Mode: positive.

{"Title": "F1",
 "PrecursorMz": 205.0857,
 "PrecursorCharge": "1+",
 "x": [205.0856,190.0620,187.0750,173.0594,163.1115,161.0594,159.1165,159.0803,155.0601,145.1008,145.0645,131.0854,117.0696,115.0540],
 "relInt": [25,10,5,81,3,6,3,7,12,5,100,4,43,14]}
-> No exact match. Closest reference: Sinapyl alcohol, COc1cc(C=CCO)cc(OC)c1O ([M+H-H2O]+ 193.0859), shifted by +12.0000 (+C). 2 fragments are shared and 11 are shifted. Ion formula C12H13O3+. The scaffold is a hypothesis. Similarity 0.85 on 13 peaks. Retention time: 184 s.
Assigned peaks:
  205.0856 = C12H13O3+ (precursor)
  190.0620 = C11H10O3+•
  173.0594 = C11H9O2+ loss of CH4O
  161.0594 = C10H9O2+ loss of C2H4O
  145.0645 = C10H9O+ loss of C2H4O2
  131.0854 = C10H11+ loss of C2H2O3
  117.0696 = C9H9+ loss of C3H4O3
  115.0540 = C9H7+ loss of C3H6O3

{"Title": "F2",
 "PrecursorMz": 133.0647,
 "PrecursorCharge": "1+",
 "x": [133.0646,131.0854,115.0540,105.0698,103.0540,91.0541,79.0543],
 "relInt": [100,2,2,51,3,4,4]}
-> Ion formula C9H9O+; adduct and structure open. Confidence 1.00. Retention time: 194 s.
Assigned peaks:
  133.0646 = C9H9O+ (precursor)
  105.0698 = C8H9+ loss of CO
  103.0540 = C8H7+ loss of CH2O
  91.0541 = C7H7+ loss of C2H2O
  79.0543 = C6H7+ loss of C3H2O

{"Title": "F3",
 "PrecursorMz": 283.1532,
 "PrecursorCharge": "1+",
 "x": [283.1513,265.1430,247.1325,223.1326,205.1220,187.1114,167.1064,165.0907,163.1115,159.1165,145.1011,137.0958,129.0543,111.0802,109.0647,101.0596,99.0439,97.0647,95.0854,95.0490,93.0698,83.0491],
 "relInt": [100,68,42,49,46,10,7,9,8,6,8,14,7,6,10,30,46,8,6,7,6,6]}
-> No annotation. Retention time: 201 s.

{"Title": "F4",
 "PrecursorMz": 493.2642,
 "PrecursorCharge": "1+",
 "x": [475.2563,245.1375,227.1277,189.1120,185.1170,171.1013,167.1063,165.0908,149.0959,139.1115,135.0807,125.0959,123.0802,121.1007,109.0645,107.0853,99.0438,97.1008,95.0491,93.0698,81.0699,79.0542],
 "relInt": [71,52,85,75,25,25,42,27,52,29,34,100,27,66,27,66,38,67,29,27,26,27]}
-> C23H41O11+; most likely C23H40O11 as [M+H]+. No structure assigned. Confidence 0.90. Retention time: 235 s.
Assigned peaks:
  245.1375 = C12H21O5+
  227.1277 = C12H19O4+
  189.1120 = C9H17O4+
  185.1170 = C10H17O3+
  171.1013 = C9H15O3+
  167.1063 = C10H15O2+
  165.0908 = C10H13O2+
  149.0959 = C10H13O+
  139.1115 = C9H15O+
  109.0645 = C7H9O+
  107.0853 = C8H11+
  99.0438 = C5H7O2+
  97.1008 = C7H13+
  95.0491 = C6H7O+
  93.0698 = C7H9+
  81.0699 = C6H9+
  79.0542 = C6H7+

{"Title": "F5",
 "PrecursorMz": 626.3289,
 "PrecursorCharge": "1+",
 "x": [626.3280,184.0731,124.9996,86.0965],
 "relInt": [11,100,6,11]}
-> Unassigned. Retention time: 255 s.

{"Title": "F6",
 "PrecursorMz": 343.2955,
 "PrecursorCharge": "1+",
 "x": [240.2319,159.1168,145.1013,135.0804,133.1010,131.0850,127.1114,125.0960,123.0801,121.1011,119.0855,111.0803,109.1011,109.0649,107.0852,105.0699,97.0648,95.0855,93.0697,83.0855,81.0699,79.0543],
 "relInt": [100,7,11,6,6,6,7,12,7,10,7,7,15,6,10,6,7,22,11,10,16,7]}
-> Ion formula C19H39N2O3+; adduct and structure open. Confidence 1.00. Retention time: 278 s.
Assigned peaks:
  240.2319 = C15H30NO+
  159.1168 = C12H15+
  145.1013 = C11H13+
  133.1010 = C10H13+
  131.0850 = C10H11+
  127.1114 = C8H15O+
  119.0855 = C9H11+
  111.0803 = C7H11O+
  109.1011 = C8H13+
  109.0649 = C7H9O+
  107.0852 = C8H11+
  105.0699 = C8H9+
  97.0648 = C6H9O+
  95.0855 = C7H11+
  93.0697 = C7H9+
  83.0855 = C6H11+
  81.0699 = C6H9+
  79.0543 = C6H7+

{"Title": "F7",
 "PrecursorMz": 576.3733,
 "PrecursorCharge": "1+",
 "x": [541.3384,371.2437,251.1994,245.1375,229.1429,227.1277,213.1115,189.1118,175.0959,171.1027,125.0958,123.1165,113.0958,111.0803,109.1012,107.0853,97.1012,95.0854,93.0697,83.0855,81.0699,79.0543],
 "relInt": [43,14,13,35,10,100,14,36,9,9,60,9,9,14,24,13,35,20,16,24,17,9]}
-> C29H54NO10+; most likely C29H50O10 as [M+NH4]+. No structure assigned. Confidence 0.90. Retention time: 332 s.
Assigned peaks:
  541.3384 = C29H49O9+ loss of H2O + NH3
  371.2437 = C20H35O6+
  251.1994 = C16H27O2+
  245.1375 = C12H21O5+
  229.1429 = C12H21O4+
  227.1277 = C12H19O4+
  213.1115 = C11H17O4+
  189.1118 = C9H17O4+
  175.0959 = C8H15O4+
  123.1165 = C9H15+
  113.0958 = C7H13O+
  111.0803 = C7H11O+
  109.1012 = C8H13+
  107.0853 = C8H11+
  97.1012 = C7H13+
  95.0854 = C7H11+
  93.0697 = C7H9+
  83.0855 = C6H11+
  81.0699 = C6H9+
  79.0543 = C6H7+

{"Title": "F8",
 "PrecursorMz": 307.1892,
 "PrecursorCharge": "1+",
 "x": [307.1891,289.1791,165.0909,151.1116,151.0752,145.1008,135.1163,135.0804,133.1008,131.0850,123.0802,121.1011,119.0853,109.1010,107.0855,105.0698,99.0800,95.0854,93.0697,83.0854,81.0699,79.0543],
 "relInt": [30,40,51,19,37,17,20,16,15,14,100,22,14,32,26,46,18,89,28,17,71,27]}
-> Level 3: related to the [M+H]+ ion of 8-[3-oxo-2-[(E)-pent-2-enyl]cyclopenten-1-yl]octanoic acid, CCC=CCC1=C(CCCCCCCC(=O)O)CCC1=O, with +O -H2 (+13.9793 Da). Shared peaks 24, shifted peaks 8. Ion C18H27O4+, neutral C18H26O4. The scaffold is a hypothesis. Retention time: 338 s.
Assigned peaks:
  307.1891 = C18H27O4+ (precursor)
  289.1791 = C18H25O3+ loss of H2O
  151.0752 = C9H11O2+
  145.1008 = C11H13+
  135.1163 = C10H15+
  133.1008 = C10H13+
  131.0850 = C10H11+
  119.0853 = C9H11+
  109.1010 = C8H13+
  107.0855 = C8H11+
  105.0698 = C8H9+
  95.0854 = C7H11+
  93.0697 = C7H9+
  81.0699 = C6H9+
  79.0543 = C6H7+

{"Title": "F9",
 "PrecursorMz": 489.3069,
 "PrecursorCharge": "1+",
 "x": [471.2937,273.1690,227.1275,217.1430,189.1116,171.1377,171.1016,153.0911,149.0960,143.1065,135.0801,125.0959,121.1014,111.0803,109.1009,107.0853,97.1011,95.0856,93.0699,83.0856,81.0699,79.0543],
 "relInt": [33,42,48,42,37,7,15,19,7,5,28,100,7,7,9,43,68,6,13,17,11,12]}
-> C25H45O9+; most likely C25H44O9 as [M+H]+. No structure assigned. Confidence 0.94. Retention time: 372 s.
Assigned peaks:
  471.2937 = C25H43O8+ loss of H2O
  273.1690 = C14H25O5+
  227.1275 = C12H19O4+
  217.1430 = C11H21O4+
  189.1116 = C9H17O4+
  171.1377 = C10H19O2+
  171.1016 = C9H15O3+
  153.0911 = C9H13O2+
  149.0960 = C10H13O+
  143.1065 = C8H15O2+
  111.0803 = C7H11O+
  109.1009 = C8H13+
  107.0853 = C8H11+
  97.1011 = C7H13+
  95.0856 = C7H11+
  93.0699 = C7H9+
  83.0856 = C6H11+
  81.0699 = C6H9+
  79.0543 = C6H7+
Chance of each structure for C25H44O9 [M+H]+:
  CCCCOC(=O)CCCCCCCC(=O)OC(CO)COC(=O)CCCCCCCC(=O)O: 0.05
  CCOC(=O)CCCCCCCC(=O)OCC(O)COC(=O)CCCCCCCC(=O)OCC (in silico): 0.05
  other: 0.90

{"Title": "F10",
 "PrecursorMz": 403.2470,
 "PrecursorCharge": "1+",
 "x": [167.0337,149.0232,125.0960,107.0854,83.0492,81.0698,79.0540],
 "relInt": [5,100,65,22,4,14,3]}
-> C24H35O5+; most likely C24H34O5 as [M+H]+. No structure assigned. Confidence 0.85. Retention time: 390 s.
Assigned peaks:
  167.0337 = C8H7O4+
  149.0232 = C8H5O3+
  107.0854 = C8H11+
  81.0698 = C6H9+

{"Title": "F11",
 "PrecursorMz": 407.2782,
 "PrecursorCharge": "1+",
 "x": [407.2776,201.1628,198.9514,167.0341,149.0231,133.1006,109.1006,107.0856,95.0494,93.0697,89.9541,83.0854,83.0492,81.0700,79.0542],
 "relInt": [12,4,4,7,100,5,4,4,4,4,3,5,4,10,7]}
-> Ion formula C24H39O5+; adduct and structure open. Confidence 0.96. Retention time: 417 s.
Assigned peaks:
  407.2776 = C24H39O5+ (precursor)
  167.0341 = C8H7O4+
  149.0231 = C8H5O3+
  133.1006 = C10H13+
  109.1006 = C8H13+
  107.0856 = C8H11+
  93.0697 = C7H9+
  83.0854 = C6H11+
  83.0492 = C5H7O+
  81.0700 = C6H9+
  79.0542 = C6H7+

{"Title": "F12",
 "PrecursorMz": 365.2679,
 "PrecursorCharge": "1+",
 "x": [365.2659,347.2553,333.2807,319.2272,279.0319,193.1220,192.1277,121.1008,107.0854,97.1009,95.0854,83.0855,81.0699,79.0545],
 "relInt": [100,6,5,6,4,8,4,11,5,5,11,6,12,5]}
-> Ion formula C22H37O4+; adduct and structure open. Confidence 0.96. Retention time: 423 s.
Assigned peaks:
  365.2659 = C22H37O4+ (precursor)
  319.2272 = C20H31O3+ loss of C2H6O
  193.1220 = C12H17O2+
  107.0854 = C8H11+
  97.1009 = C7H13+
  95.0854 = C7H11+
  83.0855 = C6H11+
  81.0699 = C6H9+
  79.0545 = C6H7+

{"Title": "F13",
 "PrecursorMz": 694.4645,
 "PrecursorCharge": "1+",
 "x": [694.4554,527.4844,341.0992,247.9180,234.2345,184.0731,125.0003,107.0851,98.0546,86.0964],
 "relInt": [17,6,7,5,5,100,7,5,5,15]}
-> [M]+ of PC 27:1;O2, C35H69NO10P. Confidence 0.90. Retention time: 431 s.
Assigned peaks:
  341.0992 = C12H22O9P+
  184.0731 = C5H15NO4P+
  125.0003 = C2H6O4P+
  107.0851 = C8H11+
  86.0964 = C5H12N+

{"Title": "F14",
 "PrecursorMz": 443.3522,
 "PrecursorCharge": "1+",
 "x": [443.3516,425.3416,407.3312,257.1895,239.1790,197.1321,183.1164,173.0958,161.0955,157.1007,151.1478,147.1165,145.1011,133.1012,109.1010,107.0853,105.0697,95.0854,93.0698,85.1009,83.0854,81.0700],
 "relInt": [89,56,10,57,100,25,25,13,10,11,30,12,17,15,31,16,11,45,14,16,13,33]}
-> Ion formula C29H47O3+; adduct and structure open. Likely class: Steroids and steroid derivatives. Confidence 0.93. Retention time: 434 s.
Assigned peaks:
  443.3516 = C29H47O3+ (precursor)
  425.3416 = C29H45O2+ loss of H2O
  407.3312 = C29H43O+ loss of 2 H2O
  257.1895 = C18H25O+
  239.1790 = C18H23+
  197.1321 = C15H17+
  183.1164 = C14H15+
  173.0958 = C12H13O+
  161.0955 = C11H13O+
  157.1007 = C12H13+
  151.1478 = C11H19+
  147.1165 = C11H15+
  145.1011 = C11H13+
  133.1012 = C10H13+
  109.1010 = C8H13+
  107.0853 = C8H11+
  105.0697 = C8H9+
  95.0854 = C7H11+
  93.0698 = C7H9+
  85.1009 = C6H13+
  83.0854 = C6H11+
  81.0700 = C6H9+

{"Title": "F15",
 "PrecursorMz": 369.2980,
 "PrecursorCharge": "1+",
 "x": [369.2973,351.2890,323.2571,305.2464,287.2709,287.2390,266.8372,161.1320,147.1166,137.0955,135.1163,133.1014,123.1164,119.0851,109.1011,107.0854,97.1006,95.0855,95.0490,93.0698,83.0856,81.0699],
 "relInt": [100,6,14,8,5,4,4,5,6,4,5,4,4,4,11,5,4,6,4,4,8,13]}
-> Ion formula C22H41O4+; adduct and structure open. Confidence 0.97. Retention time: 439 s.
Assigned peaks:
  369.2973 = C22H41O4+ (precursor)
  351.2890 = C22H39O3+ loss of H2O
  323.2571 = C20H35O3+ loss of C2H6O
  305.2464 = C20H33O2+ loss of C2H8O2
  161.1320 = C12H17+
  147.1166 = C11H15+
  137.0955 = C9H13O+
  135.1163 = C10H15+
  133.1014 = C10H13+
  123.1164 = C9H15+
  119.0851 = C9H11+
  109.1011 = C8H13+
  107.0854 = C8H11+
  97.1006 = C7H13+
  95.0855 = C7H11+
  95.0490 = C6H7O+
  93.0698 = C7H9+
  83.0856 = C6H11+
  81.0699 = C6H9+

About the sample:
Study organism: Homo sapiens
Acquired on: Q Exactive
Run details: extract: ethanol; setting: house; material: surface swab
Project: Homechem LCMS data
Tags: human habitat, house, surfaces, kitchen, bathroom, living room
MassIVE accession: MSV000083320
